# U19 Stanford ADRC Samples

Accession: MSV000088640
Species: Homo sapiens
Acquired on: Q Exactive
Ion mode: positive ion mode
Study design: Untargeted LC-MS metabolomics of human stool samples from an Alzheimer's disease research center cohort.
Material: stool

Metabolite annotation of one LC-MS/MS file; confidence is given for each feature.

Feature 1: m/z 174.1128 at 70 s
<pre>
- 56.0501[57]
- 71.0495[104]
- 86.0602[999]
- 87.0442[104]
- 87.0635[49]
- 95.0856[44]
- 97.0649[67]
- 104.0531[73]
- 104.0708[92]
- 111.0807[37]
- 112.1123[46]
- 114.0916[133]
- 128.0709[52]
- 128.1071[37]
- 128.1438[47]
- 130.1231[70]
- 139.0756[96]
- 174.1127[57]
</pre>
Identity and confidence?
Likely formula C8H15NO3 ([M+H]+, ion C8H16NO3+). Confidence 0.90.

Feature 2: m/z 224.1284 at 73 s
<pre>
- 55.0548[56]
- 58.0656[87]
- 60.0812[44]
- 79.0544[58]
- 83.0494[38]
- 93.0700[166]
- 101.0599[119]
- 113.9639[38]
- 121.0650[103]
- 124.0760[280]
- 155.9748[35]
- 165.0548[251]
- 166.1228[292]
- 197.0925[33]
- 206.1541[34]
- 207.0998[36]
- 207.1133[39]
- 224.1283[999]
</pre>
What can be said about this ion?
Composition C12H18NO3+; not identified further. Confidence 0.99.

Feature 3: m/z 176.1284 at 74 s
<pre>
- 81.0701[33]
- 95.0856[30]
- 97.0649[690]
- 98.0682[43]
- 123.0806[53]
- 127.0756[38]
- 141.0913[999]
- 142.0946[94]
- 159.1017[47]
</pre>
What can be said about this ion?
Likely formula C8H14O3 ([M+NH4]+, ion C8H18NO3+). Confidence 0.94.

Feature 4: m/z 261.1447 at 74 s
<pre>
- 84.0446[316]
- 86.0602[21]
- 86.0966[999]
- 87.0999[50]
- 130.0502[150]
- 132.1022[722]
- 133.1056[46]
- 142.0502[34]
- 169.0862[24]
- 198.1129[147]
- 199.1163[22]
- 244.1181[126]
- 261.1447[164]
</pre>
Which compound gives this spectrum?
[M+H]+, C11H20N2O5, CC(C)CC(N=C(O)CCC(N)C(=O)O)C(=O)O, gamma-Glutamylleucine [level 2] Isomers are not excluded.

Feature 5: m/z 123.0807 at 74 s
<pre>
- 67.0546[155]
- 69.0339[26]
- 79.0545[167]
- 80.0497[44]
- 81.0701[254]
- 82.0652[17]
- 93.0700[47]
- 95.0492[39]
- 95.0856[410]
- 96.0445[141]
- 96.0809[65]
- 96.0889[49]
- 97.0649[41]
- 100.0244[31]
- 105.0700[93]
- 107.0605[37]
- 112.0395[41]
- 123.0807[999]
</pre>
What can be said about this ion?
Composition C8H11O+; not identified further. Confidence 1.00.

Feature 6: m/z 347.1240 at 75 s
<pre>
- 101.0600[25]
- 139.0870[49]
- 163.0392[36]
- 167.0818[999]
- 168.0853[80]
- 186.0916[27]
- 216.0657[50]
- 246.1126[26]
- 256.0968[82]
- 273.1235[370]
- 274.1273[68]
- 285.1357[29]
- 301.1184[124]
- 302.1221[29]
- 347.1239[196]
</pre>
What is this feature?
Likely formula C17H18N2O6 ([M+H]+, ion C17H19N2O6+). Confidence 0.96.

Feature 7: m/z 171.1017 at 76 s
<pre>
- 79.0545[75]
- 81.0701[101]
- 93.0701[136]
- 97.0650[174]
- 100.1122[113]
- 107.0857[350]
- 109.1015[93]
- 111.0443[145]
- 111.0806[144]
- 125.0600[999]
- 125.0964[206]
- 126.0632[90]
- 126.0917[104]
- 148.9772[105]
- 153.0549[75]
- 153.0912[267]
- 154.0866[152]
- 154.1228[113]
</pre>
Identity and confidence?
Composition C9H15O3+; not identified further. Confidence 1.00.

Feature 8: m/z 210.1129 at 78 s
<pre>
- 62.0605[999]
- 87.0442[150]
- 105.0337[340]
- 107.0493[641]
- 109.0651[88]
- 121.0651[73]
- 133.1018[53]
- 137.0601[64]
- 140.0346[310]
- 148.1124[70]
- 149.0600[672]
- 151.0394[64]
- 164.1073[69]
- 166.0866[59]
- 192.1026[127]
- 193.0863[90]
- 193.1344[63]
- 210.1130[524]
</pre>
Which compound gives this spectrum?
Likely formula C11H15NO3 ([M+H]+, ion C11H16NO3+). Confidence 0.95.
Ranked candidates for C11H15NO3 [M+H]+: NCCOC(=O)CCc1ccccc1O, p=0.25; N-(2-hydroxyethyl)-3-(4-hydroxyphenyl)propanamide, O=C(CCc1ccc(O)cc1)NCCO, p=0.04; NCCOC(=O)CCc1ccc(O)cc1 (in silico), p=0.03; something else, p=0.68

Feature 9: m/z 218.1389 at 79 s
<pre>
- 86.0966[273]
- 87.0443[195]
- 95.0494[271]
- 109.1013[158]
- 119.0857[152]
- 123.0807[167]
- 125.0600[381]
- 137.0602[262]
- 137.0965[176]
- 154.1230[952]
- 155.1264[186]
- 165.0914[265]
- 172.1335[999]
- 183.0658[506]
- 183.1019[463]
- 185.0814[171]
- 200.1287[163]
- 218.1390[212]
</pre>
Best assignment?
Fragment formulas: 183.1019 C10H15O3+, 172.1335 C9H18NO2+, 154.1230 C9H16NO+, 125.0600 C7H9O2+, 95.0494 C6H7O+, 86.0966 C5H12N+. Composition C10H20NO4+; not identified further. Likely class: Carboxylic acids and derivatives. Confidence 1.00.

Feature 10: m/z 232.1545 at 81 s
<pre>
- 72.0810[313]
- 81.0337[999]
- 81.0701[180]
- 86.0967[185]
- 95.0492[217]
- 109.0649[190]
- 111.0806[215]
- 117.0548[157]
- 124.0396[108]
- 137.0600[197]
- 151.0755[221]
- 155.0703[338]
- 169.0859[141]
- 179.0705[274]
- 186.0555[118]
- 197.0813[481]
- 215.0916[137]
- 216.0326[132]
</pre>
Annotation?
Composition C11H22NO4+; not identified further. Confidence 0.99.

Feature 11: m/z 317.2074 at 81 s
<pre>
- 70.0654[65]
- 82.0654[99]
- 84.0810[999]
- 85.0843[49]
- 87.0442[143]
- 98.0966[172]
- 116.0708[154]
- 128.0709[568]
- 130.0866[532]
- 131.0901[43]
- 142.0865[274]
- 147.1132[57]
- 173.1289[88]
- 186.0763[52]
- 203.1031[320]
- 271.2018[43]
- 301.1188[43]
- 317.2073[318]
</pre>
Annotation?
Likely formula C15H28N2O5 ([M+H]+, ion C15H29N2O5+). Confidence 0.88.

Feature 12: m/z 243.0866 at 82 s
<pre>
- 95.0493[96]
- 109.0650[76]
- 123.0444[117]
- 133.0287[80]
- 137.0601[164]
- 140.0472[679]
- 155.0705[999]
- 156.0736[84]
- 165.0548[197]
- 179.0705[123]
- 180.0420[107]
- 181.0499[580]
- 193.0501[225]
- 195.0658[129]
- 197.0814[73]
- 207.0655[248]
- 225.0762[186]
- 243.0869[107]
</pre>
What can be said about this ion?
Likely formula C11H14O6 ([M+H]+, ion C11H15O6+). Confidence 0.98.
Ranked candidates for C11H14O6 [M+H]+: 2,3-dihydroxy-1-(4-hydroxy-3,5-dimethoxyphenyl)propan-1-one, COc1cc(C(=O)C(O)CO)cc(OC)c1O, p=0.48; methyl 2-hydroxy-2-(4-hydroxy-3,5-dimethoxyphenyl)acetate, COC(=O)C(O)c1cc(OC)c(O)c(OC)c1, p=0.04; something else, p=0.48

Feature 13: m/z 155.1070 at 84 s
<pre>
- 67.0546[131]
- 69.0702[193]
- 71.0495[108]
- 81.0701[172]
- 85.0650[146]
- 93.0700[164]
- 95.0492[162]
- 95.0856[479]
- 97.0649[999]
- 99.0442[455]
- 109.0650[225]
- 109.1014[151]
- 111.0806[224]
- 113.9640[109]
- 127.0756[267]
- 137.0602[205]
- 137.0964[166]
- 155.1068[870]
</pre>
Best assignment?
Composition C9H15O2+; not identified further. Confidence 1.00.

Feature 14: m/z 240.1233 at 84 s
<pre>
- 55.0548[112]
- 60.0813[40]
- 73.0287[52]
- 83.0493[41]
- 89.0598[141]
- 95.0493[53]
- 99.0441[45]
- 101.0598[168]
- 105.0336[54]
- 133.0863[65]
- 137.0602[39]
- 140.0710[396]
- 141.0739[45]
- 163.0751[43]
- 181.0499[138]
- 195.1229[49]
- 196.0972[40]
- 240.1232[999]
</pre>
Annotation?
Composition C12H18NO4+; not identified further. Confidence 0.94.

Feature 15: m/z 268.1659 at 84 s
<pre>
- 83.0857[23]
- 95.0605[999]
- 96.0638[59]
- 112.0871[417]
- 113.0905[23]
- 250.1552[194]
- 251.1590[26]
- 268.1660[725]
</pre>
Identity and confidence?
Assigned ions: 250.1552 C13H20N3O2+, 112.0871 C5H10N3+, 95.0605 C5H7N2+. Likely formula C13H21N3O3 ([M+H]+, ion C13H22N3O3+). Confidence 0.99.
Ranked candidates for C13H21N3O3 [M+H]+: O=C(O)CCCCCCC(=O)NCCc1cnc[nH]1 (in silico), p=0.18; something else, p=0.82

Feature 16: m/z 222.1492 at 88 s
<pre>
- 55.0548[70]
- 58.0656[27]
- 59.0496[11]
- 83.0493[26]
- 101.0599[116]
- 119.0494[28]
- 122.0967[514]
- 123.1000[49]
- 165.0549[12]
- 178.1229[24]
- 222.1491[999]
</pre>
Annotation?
Composition C13H20NO2+; not identified further. Confidence 0.93.

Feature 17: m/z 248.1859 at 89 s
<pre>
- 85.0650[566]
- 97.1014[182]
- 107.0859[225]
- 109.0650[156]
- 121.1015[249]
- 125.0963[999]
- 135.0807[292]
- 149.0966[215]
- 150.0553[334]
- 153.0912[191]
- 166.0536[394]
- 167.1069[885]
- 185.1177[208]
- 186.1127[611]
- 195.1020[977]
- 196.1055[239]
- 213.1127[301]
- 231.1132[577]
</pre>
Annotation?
Composition C12H26NO4+; not identified further. Confidence 0.93.

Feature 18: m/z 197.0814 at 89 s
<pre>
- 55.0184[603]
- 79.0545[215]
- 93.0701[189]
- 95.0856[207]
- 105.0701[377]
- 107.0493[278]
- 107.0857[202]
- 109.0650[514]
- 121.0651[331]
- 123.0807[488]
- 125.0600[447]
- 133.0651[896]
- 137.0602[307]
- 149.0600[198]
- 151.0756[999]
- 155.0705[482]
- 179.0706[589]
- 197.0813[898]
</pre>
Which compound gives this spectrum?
Composition C10H13O4+; not identified further. Confidence 0.99.

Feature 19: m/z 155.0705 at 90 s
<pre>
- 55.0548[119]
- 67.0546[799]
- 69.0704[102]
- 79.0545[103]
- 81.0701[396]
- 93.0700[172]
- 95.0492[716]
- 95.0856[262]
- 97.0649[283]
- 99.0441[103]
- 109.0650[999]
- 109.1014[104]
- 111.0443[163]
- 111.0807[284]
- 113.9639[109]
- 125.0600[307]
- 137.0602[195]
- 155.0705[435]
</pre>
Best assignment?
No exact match. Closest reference: 2-(hydroxymethyl)benzoic acid, O=C(O)c1ccccc1CO ([M+H]+ 153.0546), shifted by +2.0157 (+H2). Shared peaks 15, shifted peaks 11. So [M+H]+ of C8H10O3. Treat the relationship as a lead only. May be an in-source fragment of 18.

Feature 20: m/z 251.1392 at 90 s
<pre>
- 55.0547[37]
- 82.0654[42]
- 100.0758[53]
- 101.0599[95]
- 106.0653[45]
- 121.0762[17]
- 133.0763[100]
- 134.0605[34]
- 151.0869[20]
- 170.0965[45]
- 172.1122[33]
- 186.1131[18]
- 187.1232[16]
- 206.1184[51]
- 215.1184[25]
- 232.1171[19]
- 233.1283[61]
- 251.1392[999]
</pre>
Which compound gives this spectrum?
Assigned ions: 233.1283 C13H17N2O2+, 133.0763 C8H9N2+, 101.0599 C5H9O2+, 100.0758 C5H10NO+. Likely formula C13H18N2O3 ([M+H]+, ion C13H19N2O3+). Confidence 0.72.

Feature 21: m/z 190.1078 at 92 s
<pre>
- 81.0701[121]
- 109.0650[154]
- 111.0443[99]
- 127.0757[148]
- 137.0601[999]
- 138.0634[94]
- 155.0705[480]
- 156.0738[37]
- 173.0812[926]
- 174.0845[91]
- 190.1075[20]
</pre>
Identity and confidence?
Main product ions: 173.0812 C8H13O4+, 155.0705 C8H11O3+, 137.0601 C8H9O2+, 127.0757 C7H11O2+, 109.0650 C7H9O+, 81.0701 C6H9+. Composition C8H16NO4+; not identified further. Confidence 1.00.

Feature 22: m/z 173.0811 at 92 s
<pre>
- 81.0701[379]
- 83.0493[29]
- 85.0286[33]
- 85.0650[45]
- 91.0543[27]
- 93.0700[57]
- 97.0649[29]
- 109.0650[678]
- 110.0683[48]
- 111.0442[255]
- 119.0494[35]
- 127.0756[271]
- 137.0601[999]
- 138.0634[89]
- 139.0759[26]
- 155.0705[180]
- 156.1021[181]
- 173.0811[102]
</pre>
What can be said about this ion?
Fragment formulas: 155.0705 C8H11O3+, 137.0601 C8H9O2+, 127.0756 C7H11O2+, 111.0442 C6H7O2+, 109.0650 C7H9O+, 81.0701 C6H9+. Composition C8H13O4+; not identified further. Confidence 1.00.

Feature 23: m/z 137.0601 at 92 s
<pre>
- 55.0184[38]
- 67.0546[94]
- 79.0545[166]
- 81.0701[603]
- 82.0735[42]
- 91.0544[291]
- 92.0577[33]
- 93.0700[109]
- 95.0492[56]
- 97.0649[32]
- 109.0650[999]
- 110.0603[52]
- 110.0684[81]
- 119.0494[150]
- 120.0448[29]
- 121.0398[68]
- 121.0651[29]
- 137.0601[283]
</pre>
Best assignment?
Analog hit: 4-Methylcatechol | Cc1ccc(O)c(O)c1 | [M+H]+ | delta +12.0000 | +C. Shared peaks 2, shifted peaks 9. That gives C8H8O2 ([M+H]+). The link is tentative. May be an in-source fragment of 18.

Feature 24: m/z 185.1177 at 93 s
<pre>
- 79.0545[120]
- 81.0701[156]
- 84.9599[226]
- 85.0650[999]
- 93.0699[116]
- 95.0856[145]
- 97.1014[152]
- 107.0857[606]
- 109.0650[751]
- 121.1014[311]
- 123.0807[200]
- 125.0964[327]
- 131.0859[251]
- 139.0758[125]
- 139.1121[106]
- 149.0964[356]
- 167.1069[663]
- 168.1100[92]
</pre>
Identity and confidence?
Composition C10H17O3+; not identified further. Confidence 0.99.

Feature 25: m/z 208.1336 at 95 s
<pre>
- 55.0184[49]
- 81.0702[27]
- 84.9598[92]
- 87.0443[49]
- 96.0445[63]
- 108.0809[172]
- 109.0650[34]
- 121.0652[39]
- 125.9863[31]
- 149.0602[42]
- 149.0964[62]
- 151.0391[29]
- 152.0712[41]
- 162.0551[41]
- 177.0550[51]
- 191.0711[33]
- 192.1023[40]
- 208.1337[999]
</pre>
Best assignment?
Peaks explained: 149.0964 C10H13O+, 149.0602 C9H9O2+, 108.0809 C7H10N+, 96.0445 C5H6NO+, 87.0443 C4H7O2+, 55.0184 C3H3O+. Composition C12H18NO2+; not identified further. Confidence 0.93.

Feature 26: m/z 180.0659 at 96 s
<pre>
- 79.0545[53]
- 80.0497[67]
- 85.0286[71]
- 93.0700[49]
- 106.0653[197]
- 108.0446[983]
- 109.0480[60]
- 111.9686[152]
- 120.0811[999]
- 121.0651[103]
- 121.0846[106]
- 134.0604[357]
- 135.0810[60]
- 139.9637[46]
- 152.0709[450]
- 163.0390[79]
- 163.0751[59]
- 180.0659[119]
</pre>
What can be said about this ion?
Composition C9H10NO3+; not identified further. Confidence 0.99.
Ranked candidates: 2-[2-formyl-5-(hydroxymethyl)pyrrol-1-yl]propanoic acid, CC(C(=O)O)n1c(C=O)ccc1CO as [M+H-H2O]+ (in silico), p=0.12; CC1C(=O)OCc2ccc(C=O)n21 as [M+H]+, p=0.08; something else, p=0.80

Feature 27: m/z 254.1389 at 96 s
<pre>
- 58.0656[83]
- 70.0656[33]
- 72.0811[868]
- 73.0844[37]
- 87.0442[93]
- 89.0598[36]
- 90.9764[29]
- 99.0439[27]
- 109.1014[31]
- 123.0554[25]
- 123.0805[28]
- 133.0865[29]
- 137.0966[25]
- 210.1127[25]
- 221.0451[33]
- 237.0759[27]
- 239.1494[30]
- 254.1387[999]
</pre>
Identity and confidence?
Fragment formulas: 89.0598 C4H9O2+, 87.0442 C4H7O2+, 72.0811 C4H10N+, 58.0656 C3H8N+. Composition C13H20NO4+; not identified further. Confidence 0.90.
Ranked candidates for C13H19NO4 [M+H]+: 4-[2-(dimethylamino)ethoxy]-3,5-dimethoxybenzaldehyde, COc1cc(C=O)cc(OC)c1OCCN(C)C, p=0.10; something else, p=0.90

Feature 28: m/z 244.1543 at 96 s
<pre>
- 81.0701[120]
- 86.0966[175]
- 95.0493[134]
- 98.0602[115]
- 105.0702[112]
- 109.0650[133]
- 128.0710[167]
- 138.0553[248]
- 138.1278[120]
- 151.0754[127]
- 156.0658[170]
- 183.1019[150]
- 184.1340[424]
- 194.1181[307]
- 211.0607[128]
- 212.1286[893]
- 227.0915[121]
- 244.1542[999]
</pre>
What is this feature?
Main product ions: 212.1286 C11H18NO3+, 194.1181 C11H16NO2+, 184.1340 C10H18NO2+, 156.0658 C7H10NO3+, 128.0710 C6H10NO2+, 86.0966 C5H12N+. Composition C12H22NO4+; not identified further. Confidence 0.98.

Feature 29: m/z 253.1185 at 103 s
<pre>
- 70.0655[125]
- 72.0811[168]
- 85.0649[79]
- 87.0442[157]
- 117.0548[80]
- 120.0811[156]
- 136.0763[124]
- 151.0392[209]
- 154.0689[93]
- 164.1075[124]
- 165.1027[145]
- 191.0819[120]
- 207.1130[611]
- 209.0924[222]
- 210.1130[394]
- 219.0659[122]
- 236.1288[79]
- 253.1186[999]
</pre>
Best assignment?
Likely formula C12H16N2O4 ([M+H]+, ion C12H17N2O4+). Confidence 0.84.
